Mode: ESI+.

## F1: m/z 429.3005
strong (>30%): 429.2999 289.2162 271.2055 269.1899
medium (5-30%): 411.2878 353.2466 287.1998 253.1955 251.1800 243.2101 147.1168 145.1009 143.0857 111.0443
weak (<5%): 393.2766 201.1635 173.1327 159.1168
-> Ion formula C27H41O4+; adduct and structure open. Eluted at 5.8 min.
Assigned peaks: 111.0443 = C6H7O2+ | 143.0857 = C11H11+ | 145.1009 = C11H13+ | 147.1168 = C11H15+ | 159.1168 = C12H15+ | 173.1327 = C13H17+ | 201.1635 = C15H21+ | 243.2101 = C18H27+ | 251.1800 = C19H23+ | 253.1955 = C19H25+ | 269.1899 = C19H25O+ | 271.2055 = C19H27O+ | 287.1998 = C19H27O2+ | 289.2162 = C19H29O2+ | 429.2999 = C27H41O4+ (precursor)

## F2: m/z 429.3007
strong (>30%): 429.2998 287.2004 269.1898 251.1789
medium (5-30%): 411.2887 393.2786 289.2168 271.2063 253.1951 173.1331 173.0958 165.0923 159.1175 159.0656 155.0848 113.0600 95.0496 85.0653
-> Ion formula C27H41O4+; adduct and structure open. Class: Steroids and steroid derivatives. Eluted at 5.8 min.
Assigned peaks: 85.0653 = C5H9O+ | 95.0496 = C6H7O+ | 113.0600 = C6H9O2+ | 155.0848 = C12H11+ | 159.0656 = C7H11O4+ | 159.1175 = C12H15+ | 173.0958 = C12H13O+ | 173.1331 = C13H17+ | 251.1789 = C19H23+ | 253.1951 = C19H25+ | 269.1898 = C19H25O+ | 271.2063 = C19H27O+ | 287.2004 = C19H27O2+ | 289.2168 = C19H29O2+ | 393.2786 = C27H37O2+ | 411.2887 = C27H39O3+ | 429.2998 = C27H41O4+ (precursor)

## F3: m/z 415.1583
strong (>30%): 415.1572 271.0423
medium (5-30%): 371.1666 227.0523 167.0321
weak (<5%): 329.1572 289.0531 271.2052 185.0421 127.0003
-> Ion C17H28NaO10+, likely [M+Na]+ of C17H28O10; structure open. Eluted at 5.8 min.
Assigned peaks: 127.0003 = C3H4NaO4+ | 167.0321 = C6H8NaO4+ | 185.0421 = C6H10NaO5+ | 227.0523 = C8H12NaO6+ | 271.0423 = C9H12NaO8+ | 289.0531 = C9H14NaO9+ | 329.1572 = C14H26NaO7+ | 415.1572 = C17H28NaO10+ (precursor)
Ranked candidates for C17H28O10 [M+Na]+: CCCCCCCC(=O)OC1OC(COC(=O)CC(=O)O)C(O)C(O)C1O (in silico) 0.19 | something else 0.81

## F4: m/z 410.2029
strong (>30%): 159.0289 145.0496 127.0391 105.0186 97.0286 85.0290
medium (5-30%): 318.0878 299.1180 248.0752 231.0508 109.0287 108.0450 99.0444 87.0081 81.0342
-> Ion C17H32NO10+, likely [M+NH4]+ of C17H28O10; structure open. Eluted at 5.8 min.
Assigned peaks: 81.0342 = C5H5O+ | 85.0290 = C4H5O2+ | 87.0081 = C3H3O3+ | 97.0286 = C5H5O2+ | 99.0444 = C5H7O2+ | 105.0186 = C3H5O4+ | 109.0287 = C6H5O2+ | 127.0391 = C6H7O3+ | 145.0496 = C6H9O4+ | 159.0289 = C6H7O5+
Ranked candidates for C17H28O10 [M+NH4]+: CCCCCCCC(=O)OC1OC(COC(=O)CC(=O)O)C(O)C(O)C1O (in silico) 0.19 | something else 0.81

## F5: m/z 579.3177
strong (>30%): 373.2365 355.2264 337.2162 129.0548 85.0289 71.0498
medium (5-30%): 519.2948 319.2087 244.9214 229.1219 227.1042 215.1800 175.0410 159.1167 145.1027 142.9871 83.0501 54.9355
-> Ion C31H47O10+, likely [M+H]+ of C31H46O10; structure open. Class: Steroids and steroid derivatives. Eluted at 5.8 min.
Assigned peaks: 71.0498 = C4H7O+ | 83.0501 = C5H7O+ | 85.0289 = C4H5O2+ | 129.0548 = C6H9O3+ | 159.1167 = C12H15+ | 215.1800 = C16H23+ | 229.1219 = C15H17O2+ | 337.2162 = C23H29O2+ | 355.2264 = C23H31O3+ | 373.2365 = C23H33O4+ | 519.2948 = C29H43O8+

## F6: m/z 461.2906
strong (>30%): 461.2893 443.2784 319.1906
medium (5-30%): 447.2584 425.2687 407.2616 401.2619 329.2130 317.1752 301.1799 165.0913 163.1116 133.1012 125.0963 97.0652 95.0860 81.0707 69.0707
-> Best ion formula, uncertain: C27H41O6+. Eluted at 5.8 min.
Assigned peaks: 69.0707 = C5H9+ | 81.0707 = C6H9+ | 95.0860 = C7H11+ | 97.0652 = C6H9O+ | 125.0963 = C8H13O+ | 133.1012 = C10H13+ | 163.1116 = C11H15O+ | 165.0913 = C10H13O2+ | 301.1799 = C19H25O3+ | 317.1752 = C19H25O4+ | 319.1906 = C19H27O4+ | 425.2687 = C27H37O4+ | 443.2784 = C27H39O5+ | 461.2893 = C27H41O6+ (precursor)

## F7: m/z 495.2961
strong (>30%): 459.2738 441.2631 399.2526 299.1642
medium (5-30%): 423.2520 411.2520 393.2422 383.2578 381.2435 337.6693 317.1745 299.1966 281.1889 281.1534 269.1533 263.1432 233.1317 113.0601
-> Ion formula C27H43O8+; adduct and structure open. May be an in-source fragment. Eluted at 5.8 min.
Assigned peaks: 113.0601 = C6H9O2+ | 233.1317 = C18H17+ | 263.1432 = C19H19O+ | 269.1533 = C18H21O2+ | 317.1745 = C19H25O4+ | 381.2435 = C25H33O3+ | 383.2578 = C25H35O3+ | 393.2422 = C26H33O3+ | 399.2526 = C25H35O4+ | 441.2631 = C27H37O5+ | 459.2738 = C27H39O6+

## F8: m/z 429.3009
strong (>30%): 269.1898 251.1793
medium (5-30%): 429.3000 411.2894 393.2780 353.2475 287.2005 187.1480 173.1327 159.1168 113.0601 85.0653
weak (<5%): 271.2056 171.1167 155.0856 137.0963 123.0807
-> Ion formula C27H41O4+; adduct and structure open. Class: Steroids and steroid derivatives. Eluted at 5.9 min.
Assigned peaks: 85.0653 = C5H9O+ | 113.0601 = C6H9O2+ | 137.0963 = C9H13O+ | 155.0856 = C12H11+ | 159.1168 = C12H15+ | 171.1167 = C13H15+ | 173.1327 = C13H17+ | 187.1480 = C14H19+ | 251.1793 = C19H23+ | 269.1898 = C19H25O+ | 287.2005 = C19H27O2+ | 353.2475 = C24H33O2+ | 393.2780 = C27H37O2+ | 411.2894 = C27H39O3+ | 429.3000 = C27H41O4+ (precursor)

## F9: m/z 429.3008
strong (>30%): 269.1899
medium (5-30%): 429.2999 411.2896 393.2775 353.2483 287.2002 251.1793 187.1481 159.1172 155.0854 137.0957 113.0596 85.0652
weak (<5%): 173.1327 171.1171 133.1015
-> Ion formula C27H41O4+; adduct and structure open. Class: Steroids and steroid derivatives. Eluted at 5.9 min.
Assigned peaks: 85.0652 = C5H9O+ | 113.0596 = C6H9O2+ | 137.0957 = C9H13O+ | 155.0854 = C12H11+ | 159.1172 = C12H15+ | 173.1327 = C13H17+ | 187.1481 = C14H19+ | 251.1793 = C19H23+ | 269.1899 = C19H25O+ | 287.2002 = C19H27O2+ | 353.2483 = C24H33O2+ | 411.2896 = C27H39O3+ | 429.2999 = C27H41O4+ (precursor)

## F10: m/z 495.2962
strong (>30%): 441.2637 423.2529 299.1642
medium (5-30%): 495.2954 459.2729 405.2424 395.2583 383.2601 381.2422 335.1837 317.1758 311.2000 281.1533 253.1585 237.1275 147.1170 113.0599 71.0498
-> Ion formula C27H43O8+; adduct and structure open. Eluted at 5.9 min.
Assigned peaks: 71.0498 = C4H7O+ | 113.0599 = C6H9O2+ | 147.1170 = C11H15+ | 237.1275 = C17H17O+ | 253.1585 = C18H21O+ | 317.1758 = C19H25O4+ | 381.2422 = C25H33O3+ | 395.2583 = C26H35O3+ | 405.2424 = C27H33O3+ | 423.2529 = C27H35O4+ | 441.2637 = C27H37O5+ | 495.2954 = C27H43O8+ (precursor)

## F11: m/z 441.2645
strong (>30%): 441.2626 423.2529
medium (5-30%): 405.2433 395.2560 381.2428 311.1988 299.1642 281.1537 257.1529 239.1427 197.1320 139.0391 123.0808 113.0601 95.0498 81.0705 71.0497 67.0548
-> Ion formula C27H37O5+; adduct and structure open. Eluted at 5.9 min.
Assigned peaks: 67.0548 = C5H7+ | 71.0497 = C4H7O+ | 81.0705 = C6H9+ | 95.0498 = C6H7O+ | 113.0601 = C6H9O2+ | 123.0808 = C8H11O+ | 139.0391 = C7H7O3+ | 197.1320 = C15H17+ | 239.1427 = C17H19O+ | 257.1529 = C17H21O2+ | 281.1537 = C19H21O2+ | 299.1642 = C19H23O3+ | 381.2428 = C25H33O3+ | 405.2433 = C27H33O3+ | 423.2529 = C27H35O4+ | 441.2626 = C27H37O5+ (precursor)

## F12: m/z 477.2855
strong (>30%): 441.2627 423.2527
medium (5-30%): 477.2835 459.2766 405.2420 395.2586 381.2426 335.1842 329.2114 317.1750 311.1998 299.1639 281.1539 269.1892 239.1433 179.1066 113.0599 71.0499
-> Ion formula C27H41O7+; adduct and structure open. Eluted at 5.9 min.
Assigned peaks: 71.0499 = C4H7O+ | 113.0599 = C6H9O2+ | 179.1066 = C11H15O2+ | 239.1433 = C17H19O+ | 269.1892 = C19H25O+ | 299.1639 = C19H23O3+ | 311.1998 = C21H27O2+ | 317.1750 = C19H25O4+ | 329.2114 = C21H29O3+ | 381.2426 = C25H33O3+ | 395.2586 = C26H35O3+ | 405.2420 = C27H33O3+ | 423.2527 = C27H35O4+ | 441.2627 = C27H37O5+ | 477.2835 = C27H41O7+ (precursor)

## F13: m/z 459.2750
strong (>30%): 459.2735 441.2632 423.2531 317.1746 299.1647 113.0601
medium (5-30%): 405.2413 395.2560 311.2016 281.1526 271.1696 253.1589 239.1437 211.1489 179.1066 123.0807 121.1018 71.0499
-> Best ion formula, uncertain: C27H39O6+. May be an in-source fragment. Eluted at 5.9 min.
Assigned peaks: 71.0499 = C4H7O+ | 113.0601 = C6H9O2+ | 121.1018 = C9H13+ | 123.0807 = C8H11O+ | 179.1066 = C11H15O2+ | 211.1489 = C16H19+ | 239.1437 = C17H19O+ | 253.1589 = C18H21O+ | 271.1696 = C18H23O2+ | 299.1647 = C19H23O3+ | 311.2016 = C21H27O2+ | 317.1746 = C19H25O4+ | 423.2531 = C27H35O4+ | 441.2632 = C27H37O5+ | 459.2735 = C27H39O6+ (precursor)

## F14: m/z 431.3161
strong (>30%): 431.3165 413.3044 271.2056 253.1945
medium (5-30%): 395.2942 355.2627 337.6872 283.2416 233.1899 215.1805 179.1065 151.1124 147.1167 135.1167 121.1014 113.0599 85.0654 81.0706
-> Ion formula C27H43O4+; adduct and structure open. Eluted at 5.9 min.
Assigned peaks: 81.0706 = C6H9+ | 85.0654 = C5H9O+ | 113.0599 = C6H9O2+ | 121.1014 = C9H13+ | 135.1167 = C10H15+ | 147.1167 = C11H15+ | 151.1124 = C10H15O+ | 179.1065 = C11H15O2+ | 215.1805 = C16H23+ | 233.1899 = C16H25O+ | 253.1945 = C19H25+ | 271.2056 = C19H27O+ | 283.2416 = C21H31+ | 355.2627 = C24H35O2+ | 395.2942 = C27H39O2+ | 413.3044 = C27H41O3+ | 431.3165 = C27H43O4+ (precursor)

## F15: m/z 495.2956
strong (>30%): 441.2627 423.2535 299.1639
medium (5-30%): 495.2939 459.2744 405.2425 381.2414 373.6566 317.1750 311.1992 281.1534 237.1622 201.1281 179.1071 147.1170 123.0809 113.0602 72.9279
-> Ion formula C27H43O8+; adduct and structure open. Eluted at 5.9 min.
Assigned peaks: 113.0602 = C6H9O2+ | 123.0809 = C8H11O+ | 147.1170 = C11H15+ | 179.1071 = C11H15O2+ | 201.1281 = C14H17O+ | 317.1750 = C19H25O4+ | 405.2425 = C27H33O3+ | 423.2535 = C27H35O4+ | 441.2627 = C27H37O5+ | 459.2744 = C27H39O6+ | 495.2939 = C27H43O8+ (precursor)

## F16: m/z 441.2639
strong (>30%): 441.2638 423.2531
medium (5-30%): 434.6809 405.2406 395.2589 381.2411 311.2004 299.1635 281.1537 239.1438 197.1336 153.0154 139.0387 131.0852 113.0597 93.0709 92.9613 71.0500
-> Ion formula C27H37O5+; adduct and structure open. Eluted at 5.9 min.
Assigned peaks: 71.0500 = C4H7O+ | 93.0709 = C7H9+ | 113.0597 = C6H9O2+ | 131.0852 = C10H11+ | 139.0387 = C7H7O3+ | 239.1438 = C17H19O+ | 281.1537 = C19H21O2+ | 299.1635 = C19H23O3+ | 311.2004 = C21H27O2+ | 395.2589 = C26H35O3+ | 423.2531 = C27H35O4+ | 441.2638 = C27H37O5+ (precursor)

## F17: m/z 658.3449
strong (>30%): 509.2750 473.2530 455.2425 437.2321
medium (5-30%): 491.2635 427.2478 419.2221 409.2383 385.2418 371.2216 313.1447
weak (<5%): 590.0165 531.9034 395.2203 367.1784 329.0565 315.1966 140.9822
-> Not annotated. Eluted at 5.9 min.

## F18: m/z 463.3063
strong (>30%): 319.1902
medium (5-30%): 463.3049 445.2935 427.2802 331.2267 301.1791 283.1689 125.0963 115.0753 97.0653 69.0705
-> Ion C27H43O6+, likely [M+H]+ of C27H42O6; structure open. Eluted at 6.0 min.
Assigned peaks: 69.0705 = C5H9+ | 97.0653 = C6H9O+ | 115.0753 = C6H11O2+ | 125.0963 = C8H13O+ | 301.1791 = C19H25O3+ | 319.1902 = C19H27O4+ | 331.2267 = C21H31O3+ | 463.3049 = C27H43O6+ (precursor)

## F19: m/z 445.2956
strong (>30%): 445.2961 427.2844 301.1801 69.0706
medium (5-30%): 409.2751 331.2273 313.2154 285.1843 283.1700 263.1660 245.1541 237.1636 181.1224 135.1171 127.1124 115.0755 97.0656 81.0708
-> Ion formula C27H41O5+; adduct and structure open. May be an in-source fragment. Eluted at 6.0 min.
Assigned peaks: 69.0706 = C5H9+ | 81.0708 = C6H9+ | 97.0656 = C6H9O+ | 115.0755 = C6H11O2+ | 127.1124 = C8H15O+ | 135.1171 = C10H15+ | 181.1224 = C11H17O2+ | 237.1636 = C18H21+ | 245.1541 = C16H21O2+ | 283.1700 = C19H23O2+ | 285.1843 = C19H25O2+ | 301.1801 = C19H25O3+ | 331.2273 = C21H31O3+ | 409.2751 = C27H37O3+ | 427.2844 = C27H39O4+ | 445.2961 = C27H41O5+ (precursor)

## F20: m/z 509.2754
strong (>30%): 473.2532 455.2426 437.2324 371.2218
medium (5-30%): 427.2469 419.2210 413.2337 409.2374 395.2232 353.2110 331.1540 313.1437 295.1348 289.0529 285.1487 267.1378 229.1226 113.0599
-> C27H40O9, [M+H]+: C12(C)CCC3C(C(=O)C(O)C4(O)C(O)C(O)C(O)C(O)C34C)C1CC1OC3(CCC(=C)CO3)C(C)C12 or an isomer (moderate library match). Possibly an in-source product of F17. Eluted at 6.0 min.
Assigned peaks: 113.0599 = C6H9O2+ | 229.1226 = C15H17O2+ | 267.1378 = C18H19O2+ | 285.1487 = C18H21O3+ | 331.1540 = C19H23O5+ | 371.2218 = C23H31O4+ | 409.2374 = C26H33O4+ | 419.2210 = C27H31O4+ | 427.2469 = C26H35O5+ | 437.2324 = C27H33O5+ | 455.2426 = C27H35O6+ | 473.2532 = C27H37O7+

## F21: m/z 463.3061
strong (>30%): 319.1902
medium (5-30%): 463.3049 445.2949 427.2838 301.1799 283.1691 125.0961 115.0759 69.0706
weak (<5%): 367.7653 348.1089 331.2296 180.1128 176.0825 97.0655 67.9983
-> Ion C27H43O6+, likely [M+H]+ of C27H42O6; structure open. Eluted at 6.0 min.
Assigned peaks: 69.0706 = C5H9+ | 115.0759 = C6H11O2+ | 125.0961 = C8H13O+ | 301.1799 = C19H25O3+ | 319.1902 = C19H27O4+ | 427.2838 = C27H39O4+ | 445.2949 = C27H41O5+ | 463.3049 = C27H43O6+ (precursor)

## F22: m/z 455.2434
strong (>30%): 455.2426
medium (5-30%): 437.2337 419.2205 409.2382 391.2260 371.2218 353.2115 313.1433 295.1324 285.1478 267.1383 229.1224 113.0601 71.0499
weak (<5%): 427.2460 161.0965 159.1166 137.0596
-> Ion formula C27H35O6+; adduct and structure open. May be an in-source fragment. Eluted at 6.0 min.
Assigned peaks: 71.0499 = C4H7O+ | 113.0601 = C6H9O2+ | 137.0596 = C8H9O2+ | 159.1166 = C12H15+ | 161.0965 = C11H13O+ | 229.1224 = C15H17O2+ | 267.1383 = C18H19O2+ | 285.1478 = C18H21O3+ | 295.1324 = C19H19O3+ | 313.1433 = C19H21O4+ | 353.2115 = C23H29O3+ | 371.2218 = C23H31O4+ | 391.2260 = C26H31O3+ | 409.2382 = C26H33O4+ | 437.2337 = C27H33O5+ | 455.2426 = C27H35O6+ (precursor)

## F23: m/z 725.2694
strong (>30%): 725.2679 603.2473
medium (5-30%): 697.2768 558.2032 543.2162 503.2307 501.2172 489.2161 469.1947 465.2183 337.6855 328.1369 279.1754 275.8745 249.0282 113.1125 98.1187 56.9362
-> Not annotated. Eluted at 6.0 min.

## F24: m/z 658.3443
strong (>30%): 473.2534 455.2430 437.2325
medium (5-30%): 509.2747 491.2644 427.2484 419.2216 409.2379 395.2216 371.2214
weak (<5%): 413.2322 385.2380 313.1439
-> No annotation. Eluted at 6.0 min.

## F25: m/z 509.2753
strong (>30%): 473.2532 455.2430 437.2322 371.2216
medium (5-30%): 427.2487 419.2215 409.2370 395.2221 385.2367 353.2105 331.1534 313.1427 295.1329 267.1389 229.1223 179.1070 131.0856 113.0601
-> C27H40O9, [M+H]+: C=C1CCC2(OC1)OC1CC3C4C(=O)C(O)C5(O)C(O)C(O)C(O)C(O)C5(C)C4CCC3(C)C1C2C or an isomer (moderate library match). Possibly an in-source product of F24. Eluted at 6.0 min.
Assigned peaks: 113.0601 = C6H9O2+ | 131.0856 = C10H11+ | 229.1223 = C15H17O2+ | 267.1389 = C18H19O2+ | 331.1534 = C19H23O5+ | 371.2216 = C23H31O4+ | 395.2221 = C25H31O4+ | 409.2370 = C26H33O4+ | 419.2215 = C27H31O4+ | 427.2487 = C26H35O5+ | 437.2322 = C27H33O5+ | 455.2430 = C27H35O6+ | 473.2532 = C27H37O7+

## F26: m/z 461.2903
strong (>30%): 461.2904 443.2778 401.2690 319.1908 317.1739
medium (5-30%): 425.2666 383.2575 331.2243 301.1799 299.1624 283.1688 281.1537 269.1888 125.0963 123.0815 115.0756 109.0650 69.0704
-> Ion formula C27H41O6+; adduct and structure open. Eluted at 6.0 min.
Assigned peaks: 69.0704 = C5H9+ | 109.0650 = C7H9O+ | 115.0756 = C6H11O2+ | 123.0815 = C8H11O+ | 125.0963 = C8H13O+ | 283.1688 = C19H23O2+ | 301.1799 = C19H25O3+ | 319.1908 = C19H27O4+ | 383.2575 = C25H35O3+ | 401.2690 = C25H37O4+ | 461.2904 = C27H41O6+ (precursor)

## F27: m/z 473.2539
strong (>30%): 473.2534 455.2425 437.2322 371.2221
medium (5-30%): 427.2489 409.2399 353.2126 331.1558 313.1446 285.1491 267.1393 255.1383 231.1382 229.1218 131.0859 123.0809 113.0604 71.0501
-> Ion formula C27H37O7+; adduct and structure open. Class: Steroids and steroid derivatives. Eluted at 6.0 min.
Assigned peaks: 71.0501 = C4H7O+ | 113.0604 = C6H9O2+ | 123.0809 = C8H11O+ | 131.0859 = C10H11+ | 229.1218 = C15H17O2+ | 231.1382 = C15H19O2+ | 255.1383 = C17H19O2+ | 285.1491 = C18H21O3+ | 313.1446 = C19H21O4+ | 371.2221 = C23H31O4+ | 427.2489 = C26H35O5+ | 437.2322 = C27H33O5+ | 455.2425 = C27H35O6+ | 473.2534 = C27H37O7+ (precursor)

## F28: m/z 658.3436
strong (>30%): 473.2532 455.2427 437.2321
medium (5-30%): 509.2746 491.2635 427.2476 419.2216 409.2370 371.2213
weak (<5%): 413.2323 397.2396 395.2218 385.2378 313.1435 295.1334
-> No annotation. Eluted at 6.0 min.

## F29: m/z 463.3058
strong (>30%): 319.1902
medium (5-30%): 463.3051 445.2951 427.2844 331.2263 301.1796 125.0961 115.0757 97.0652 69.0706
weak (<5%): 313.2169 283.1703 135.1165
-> Ion formula C27H43O6+; adduct and structure open. Eluted at 6.0 min.
Assigned peaks: 69.0706 = C5H9+ | 97.0652 = C6H9O+ | 115.0757 = C6H11O2+ | 125.0961 = C8H13O+ | 135.1165 = C10H15+ | 301.1796 = C19H25O3+ | 319.1902 = C19H27O4+ | 331.2263 = C21H31O3+ | 427.2844 = C27H39O4+ | 445.2951 = C27H41O5+ | 463.3051 = C27H43O6+ (precursor)

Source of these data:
Organism: Rohdea japonica
Mass spectrometer: Orbitrap Fusion
Study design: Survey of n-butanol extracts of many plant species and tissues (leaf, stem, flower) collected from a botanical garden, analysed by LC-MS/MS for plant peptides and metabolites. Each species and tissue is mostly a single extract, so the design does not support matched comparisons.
Material: leaf
Setting: botanical garden, adult live plants
Title: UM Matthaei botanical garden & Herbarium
